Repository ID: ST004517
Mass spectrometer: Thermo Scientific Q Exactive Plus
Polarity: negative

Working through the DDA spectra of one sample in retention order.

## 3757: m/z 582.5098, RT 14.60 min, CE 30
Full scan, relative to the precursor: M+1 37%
strong (>30%): 536.504 [C34H66NO3- (loss of CH2O2)]
medium (5-30%): 116.928 139.839 176.106 180.890 237.222 [C16H29O-] 241.254 [C16H33O-] 280.264 [C18H34NO-] 537.510
ID: The ion is C35H68NO5-. Class: Sphingolipids. Estimated probability 1.00.

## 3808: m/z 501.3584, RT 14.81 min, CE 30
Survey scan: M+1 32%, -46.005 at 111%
strong (>30%): 455.352 [C30H47O3- (loss of CH2O2)]
medium (5-30%): 347.966 456.356
weak (<5%): 65.924 103.119 248.265 281.931 315.074 344.951
ID: The ion is C31H49O5-. Class: Prenol lipids. Estimated probability 0.99.

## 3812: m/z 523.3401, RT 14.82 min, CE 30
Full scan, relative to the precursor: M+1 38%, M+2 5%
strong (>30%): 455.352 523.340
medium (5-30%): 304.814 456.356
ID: The ion is C31H48NaO5-. This ion alone may not settle the call. Estimated probability 0.97.
